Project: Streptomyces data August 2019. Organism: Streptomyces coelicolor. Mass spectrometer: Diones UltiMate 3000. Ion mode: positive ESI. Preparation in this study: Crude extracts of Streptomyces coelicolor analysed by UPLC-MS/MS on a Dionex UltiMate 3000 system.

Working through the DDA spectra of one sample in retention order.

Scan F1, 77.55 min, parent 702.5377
strong (>30%): 89.0605 [C4H9O2+] 133.0862 [C6H13O3+] 71.0865 [C5H11+] 57.0710 [C4H9+]
medium (5-30%): 85.1020 [C6H13+] 177.1123 [C8H17O4+] 87.0449 [C4H7O2+] 73.0658 [C4H9O+] 117.0914 [C6H13O2+]
weak (<5%): 99.1175 [C7H15+]
Call: Ion C35H76NO12+, likely [M+NH4]+ of C35H72O12; structure open. Confidence 0.96.
Possible structures for C35H72O12 [M+NH4]+ (probability): CCCCCCCCCCCCCOCCOCCOCCOCCOCCOCCOCCOCCOCCOCCOCCO, p=0.30 | CC(C)CCCCCCCCCCOCCOCCOCCOCCOCCOCCOCCOCCOCCOCCOCCO, p=0.08 | not listed, p=0.62

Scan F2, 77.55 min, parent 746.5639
strong (>30%): 89.0605 [C4H9O2+] 133.0862 [C6H13O3+] 71.0865 [C5H11+] 57.0710 [C4H9+]
medium (5-30%): 85.1020 [C6H13+] 87.0449 [C4H7O2+] 177.1123 [C8H17O4+] 73.0658 [C4H9O+] 117.0913 [C6H13O2+]
weak (<5%): 131.0703
Call: Ion C37H80NO13+, likely [M+NH4]+ of C37H76O13; structure open. Class: Organooxygen compounds. Confidence 0.98.
Possible structures for C37H76O13 [M+NH4]+ (probability): CCCCCCCCCCCCCOCCOCCOCCOCCOCCOCCOCCOCCOCCOCCOCCOCCO, p=0.30 | CC(C)CCCCCCCCCCOCCOCCOCCOCCOCCOCCOCCOCCOCCOCCOCCOCCO, p=0.06 | not listed, p=0.64

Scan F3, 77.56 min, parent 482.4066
strong (>30%): 89.0604 133.0861 71.0865 [C5H11+] 57.0710 [C4H9+]
medium (5-30%): 85.1020 [C6H13+] 177.1123 283.1750
weak (<5%): 99.1174 [C7H15+] 113.1330 239.1485
Call: Ion C25H56NO7+, likely [M+NH4]+ of C25H52O7; structure open. Class: Organooxygen compounds. Confidence 1.00.
Possible structures for C25H52O7 [M+NH4]+ (probability): CCCCCCCCCCCCCOCCOCCOCCOCCOCCOCCO, p=0.30 | CC(C)CCCCCCCCCCOCCOCCOCCOCCOCCOCCO, p=0.11 | not listed, p=0.59

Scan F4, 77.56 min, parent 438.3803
strong (>30%): 89.0605 133.0861 71.0865 [C5H11+] 57.0710 [C4H9+] 85.1020 [C6H13+]
medium (5-30%): 239.1491 177.1123 195.1229 [C8H19O5+] 99.1175 [C7H15+] 151.0968 [C6H15O4+]
Call: Ion C23H52NO6+, likely [M+NH4]+ of C23H48O6; structure open. Class: Organooxygen compounds. Confidence 0.99.
Possible structures for C23H48O6 [M+NH4]+ (probability): 2-[2-[2-[2-(2-tridecoxyethoxy)ethoxy]ethoxy]ethoxy]ethanol, CCCCCCCCCCCCCOCCOCCOCCOCCOCCO, p=0.30 | not listed, p=0.70

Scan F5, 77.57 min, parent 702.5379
strong (>30%): 89.0605 [C4H9O2+] 133.0862 [C6H13O3+] 71.0865 [C5H11+]
medium (5-30%): 57.0710 [C4H9+] 85.1020 [C6H13+] 177.1123 [C8H17O4+] 87.0448 [C4H7O2+] 117.0917 [C6H13O2+] 73.0657 [C4H9O+]
weak (<5%): 99.1176
Call: Ion C35H76NO12+, likely [M+NH4]+ of C35H72O12; structure open. Class: Organooxygen compounds. Confidence 0.96.
Possible structures for C35H72O12 [M+NH4]+ (probability): CCCCCCCCCCCCCOCCOCCOCCOCCOCCOCCOCCOCCOCCOCCOCCO, p=0.30 | CC(C)CCCCCCCCCCOCCOCCOCCOCCOCCOCCOCCOCCOCCOCCOCCO, p=0.08 | not listed, p=0.62

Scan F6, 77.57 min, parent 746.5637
strong (>30%): 89.0605 [C4H9O2+] 133.0861 [C6H13O3+] 57.0710 [C4H9+] 71.0865 [C5H11+]
medium (5-30%): 85.1020 [C6H13+] 87.0449 [C4H7O2+] 177.1123 [C8H17O4+] 73.0657 [C4H9O+] 117.0916 [C6H13O2+]
weak (<5%): 69.0708
Call: Ion C37H80NO13+, likely [M+NH4]+ of C37H76O13; structure open. Class: Organooxygen compounds. Confidence 0.98.
Possible structures for C37H76O13 [M+NH4]+ (probability): CCCCCCCCCCCCCOCCOCCOCCOCCOCCOCCOCCOCCOCCOCCOCCOCCO, p=0.30 | CC(C)CCCCCCCCCCOCCOCCOCCOCCOCCOCCOCCOCCOCCOCCOCCOCCO, p=0.06 | not listed, p=0.64

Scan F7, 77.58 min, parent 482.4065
strong (>30%): 89.0605 133.0862 71.0865 [C5H11+] 57.0710 [C4H9+]
medium (5-30%): 85.1020 [C6H13+] 177.1123 283.1751
weak (<5%): 99.1175 [C7H15+] 239.1487 195.1230
Call: Ion C25H56NO7+, likely [M+NH4]+ of C25H52O7; structure open. Class: Organooxygen compounds. Confidence 0.99.
Possible structures for C25H52O7 [M+NH4]+ (probability): CCCCCCCCCCCCCOCCOCCOCCOCCOCCOCCO, p=0.30 | CC(C)CCCCCCCCCCOCCOCCOCCOCCOCCOCCO, p=0.11 | not listed, p=0.59

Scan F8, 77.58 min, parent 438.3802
strong (>30%): 89.0605 133.0862 71.0865 [C5H11+] 57.0710 [C4H9+]
medium (5-30%): 85.1020 [C6H13+] 239.1490 177.1124 195.1229 [C8H19O5+] 151.0965 [C6H15O4+]
weak (<5%): 113.1331 [C8H17+]
Call: Ion C23H52NO6+, likely [M+NH4]+ of C23H48O6; structure open. Confidence 0.99.
Possible structures for C23H48O6 [M+NH4]+ (probability): 2-[2-[2-[2-(2-tridecoxyethoxy)ethoxy]ethoxy]ethoxy]ethanol, CCCCCCCCCCCCCOCCOCCOCCOCCOCCO, p=0.30 | not listed, p=0.70

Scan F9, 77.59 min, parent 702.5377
strong (>30%): 89.0605 [C4H9O2+] 133.0861 [C6H13O3+] 71.0865 [C5H11+] 57.0710 [C4H9+]
medium (5-30%): 85.1020 [C6H13+] 177.1121 87.0449 [C4H7O2+] 73.0657 [C4H9O+]
weak (<5%): 117.0916 [C6H13O2+] 131.0706
Call: Ion C35H76NO12+, likely [M+NH4]+ of C35H72O12; structure open. Class: Organooxygen compounds. Confidence 0.96.
Possible structures for C35H72O12 [M+NH4]+ (probability): CCCCCCCCCCCCCOCCOCCOCCOCCOCCOCCOCCOCCOCCOCCOCCO, p=0.30 | CC(C)CCCCCCCCCCOCCOCCOCCOCCOCCOCCOCCOCCOCCOCCOCCO, p=0.08 | not listed, p=0.62

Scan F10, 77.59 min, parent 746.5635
strong (>30%): 89.0604 [C4H9O2+] 133.0861 [C6H13O3+] 71.0864 [C5H11+]
medium (5-30%): 57.0709 [C4H9+] 85.1020 [C6H13+] 177.1122 87.0449 [C4H7O2+] 73.0658 [C4H9O+]
weak (<5%): 117.0916 [C6H13O2+]
Call: Ion C37H80NO13+, likely [M+NH4]+ of C37H76O13; structure open. Class: Organooxygen compounds. Confidence 0.98.
Possible structures for C37H76O13 [M+NH4]+ (probability): CCCCCCCCCCCCCOCCOCCOCCOCCOCCOCCOCCOCCOCCOCCOCCOCCO, p=0.30 | CC(C)CCCCCCCCCCOCCOCCOCCOCCOCCOCCOCCOCCOCCOCCOCCOCCO, p=0.06 | not listed, p=0.64

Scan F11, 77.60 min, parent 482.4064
strong (>30%): 89.0605 133.0861 71.0865 [C5H11+] 57.0710 [C4H9+]
medium (5-30%): 85.1020 [C6H13+] 177.1124 283.1747
weak (<5%): 239.1488 195.1228 99.1174
Call: Ion C25H56NO7+, likely [M+NH4]+ of C25H52O7; structure open. Class: Organooxygen compounds. Confidence 0.99.
Possible structures for C25H52O7 [M+NH4]+ (probability): CCCCCCCCCCCCCOCCOCCOCCOCCOCCOCCO, p=0.30 | CC(C)CCCCCCCCCCOCCOCCOCCOCCOCCOCCO, p=0.11 | not listed, p=0.59

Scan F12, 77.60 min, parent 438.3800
strong (>30%): 89.0605 133.0861 71.0865 [C5H11+] 57.0710 [C4H9+]
medium (5-30%): 85.1020 [C6H13+] 239.1489 177.1123 195.1231 [C8H19O5+] 151.0967 [C6H15O4+]
weak (<5%): 99.1175 [C7H15+]
Call: Ion C23H52NO6+, likely [M+NH4]+ of C23H48O6; structure open. Class: Organooxygen compounds. Confidence 0.99.
Possible structures for C23H48O6 [M+NH4]+ (probability): 2-[2-[2-[2-(2-tridecoxyethoxy)ethoxy]ethoxy]ethoxy]ethanol, CCCCCCCCCCCCCOCCOCCOCCOCCOCCO, p=0.30 | not listed, p=0.70

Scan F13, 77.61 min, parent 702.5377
strong (>30%): 89.0605 [C4H9O2+] 133.0862 [C6H13O3+] 71.0865 [C5H11+] 57.0710 [C4H9+]
medium (5-30%): 85.1020 [C6H13+] 177.1124 [C8H17O4+] 87.0448 [C4H7O2+] 73.0658 [C4H9O+] 117.0915 [C6H13O2+]
weak (<5%): 99.1175 [C7H15+]
Call: Ion C35H76NO12+, likely [M+NH4]+ of C35H72O12; structure open. Confidence 0.96.
Possible structures for C35H72O12 [M+NH4]+ (probability): CCCCCCCCCCCCCOCCOCCOCCOCCOCCOCCOCCOCCOCCOCCOCCO, p=0.30 | CC(C)CCCCCCCCCCOCCOCCOCCOCCOCCOCCOCCOCCOCCOCCOCCO, p=0.08 | not listed, p=0.62

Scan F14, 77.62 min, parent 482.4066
strong (>30%): 89.0605 133.0862 71.0865 [C5H11+] 57.0710 [C4H9+]
medium (5-30%): 85.1020 [C6H13+] 177.1124 283.1752 239.1489
weak (<5%): 99.1175 [C7H15+] 195.1228
Call: Ion C25H56NO7+, likely [M+NH4]+ of C25H52O7; structure open. Class: Organooxygen compounds. Confidence 0.99.
Possible structures for C25H52O7 [M+NH4]+ (probability): CCCCCCCCCCCCCOCCOCCOCCOCCOCCOCCO, p=0.30 | CC(C)CCCCCCCCCCOCCOCCOCCOCCOCCOCCO, p=0.11 | not listed, p=0.59

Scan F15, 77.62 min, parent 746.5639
strong (>30%): 89.0604 [C4H9O2+] 133.0861 [C6H13O3+] 57.0710 [C4H9+] 71.0865 [C5H11+]
medium (5-30%): 85.1020 [C6H13+] 87.0449 [C4H7O2+] 177.1124 [C8H17O4+] 73.0658 [C4H9O+]
weak (<5%): 117.0912 [C6H13O2+] 99.1177 [C7H15+]
Call: Ion C37H80NO13+, likely [M+NH4]+ of C37H76O13; structure open. Class: Organooxygen compounds. Confidence 0.98.
Possible structures for C37H76O13 [M+NH4]+ (probability): CCCCCCCCCCCCCOCCOCCOCCOCCOCCOCCOCCOCCOCCOCCOCCOCCO, p=0.30 | CC(C)CCCCCCCCCCOCCOCCOCCOCCOCCOCCOCCOCCOCCOCCOCCOCCO, p=0.06 | not listed, p=0.64

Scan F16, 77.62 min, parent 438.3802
strong (>30%): 89.0605 133.0861 71.0865 [C5H11+] 57.0710 [C4H9+]
medium (5-30%): 85.1020 [C6H13+] 239.1490 177.1123 195.1228 [C8H19O5+] 151.0965 [C6H15O4+]
weak (<5%): 99.1176 [C7H15+]
Call: Ion C23H52NO6+, likely [M+NH4]+ of C23H48O6; structure open. Class: Organooxygen compounds. Confidence 0.99.
Possible structures for C23H48O6 [M+NH4]+ (probability): 2-[2-[2-[2-(2-tridecoxyethoxy)ethoxy]ethoxy]ethoxy]ethanol, CCCCCCCCCCCCCOCCOCCOCCOCCOCCO, p=0.30 | not listed, p=0.70

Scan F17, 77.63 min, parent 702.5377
strong (>30%): 89.0605 [C4H9O2+] 133.0861 [C6H13O3+] 57.0710 [C4H9+] 71.0865 [C5H11+]
medium (5-30%): 85.1020 [C6H13+] 177.1121 87.0449 [C4H7O2+] 73.0657 [C4H9O+] 117.0911 [C6H13O2+]
weak (<5%): 69.0707
Call: Ion C35H76NO12+, likely [M+NH4]+ of C35H72O12; structure open. Class: Organooxygen compounds. Confidence 0.96.
Possible structures for C35H72O12 [M+NH4]+ (probability): CCCCCCCCCCCCCOCCOCCOCCOCCOCCOCCOCCOCCOCCOCCOCCO, p=0.30 | CC(C)CCCCCCCCCCOCCOCCOCCOCCOCCOCCOCCOCCOCCOCCOCCO, p=0.08 | not listed, p=0.62

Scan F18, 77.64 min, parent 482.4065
strong (>30%): 89.0605 133.0861 71.0865 [C5H11+]
medium (5-30%): 57.0710 [C4H9+] 85.1020 [C6H13+] 177.1122 283.1749
weak (<5%): 239.1488 195.1229 99.1175
Call: Ion C25H56NO7+, likely [M+NH4]+ of C25H52O7; structure open. Class: Organooxygen compounds. Confidence 0.99.
Possible structures for C25H52O7 [M+NH4]+ (probability): CCCCCCCCCCCCCOCCOCCOCCOCCOCCOCCO, p=0.30 | CC(C)CCCCCCCCCCOCCOCCOCCOCCOCCOCCO, p=0.11 | not listed, p=0.59

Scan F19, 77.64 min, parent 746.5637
strong (>30%): 89.0605 [C4H9O2+] 133.0861 [C6H13O3+] 71.0865 [C5H11+]
medium (5-30%): 57.0710 [C4H9+] 85.1020 [C6H13+] 87.0447 [C4H7O2+] 177.1123 [C8H17O4+] 73.0658 [C4H9O+] 117.0913 [C6H13O2+]
weak (<5%): 99.1177 [C7H15+]
Call: Ion C37H80NO13+, likely [M+NH4]+ of C37H76O13; structure open. Class: Organooxygen compounds. Confidence 0.98.
Possible structures for C37H76O13 [M+NH4]+ (probability): CCCCCCCCCCCCCOCCOCCOCCOCCOCCOCCOCCOCCOCCOCCOCCOCCO, p=0.30 | CC(C)CCCCCCCCCCOCCOCCOCCOCCOCCOCCOCCOCCOCCOCCOCCOCCO, p=0.06 | not listed, p=0.64

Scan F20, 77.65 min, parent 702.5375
strong (>30%): 89.0605 [C4H9O2+] 133.0862 [C6H13O3+] 71.0865 [C5H11+] 57.0710 [C4H9+]
medium (5-30%): 85.1020 [C6H13+] 177.1124 [C8H17O4+] 87.0448 [C4H7O2+] 73.0657 [C4H9O+]
weak (<5%): 117.0915 [C6H13O2+] 131.0707
Call: Ion C35H76NO12+, likely [M+NH4]+ of C35H72O12; structure open. Class: Organooxygen compounds. Confidence 0.96.
Possible structures for C35H72O12 [M+NH4]+ (probability): CCCCCCCCCCCCCOCCOCCOCCOCCOCCOCCOCCOCCOCCOCCOCCO, p=0.30 | CC(C)CCCCCCCCCCOCCOCCOCCOCCOCCOCCOCCOCCOCCOCCOCCO, p=0.08 | not listed, p=0.62
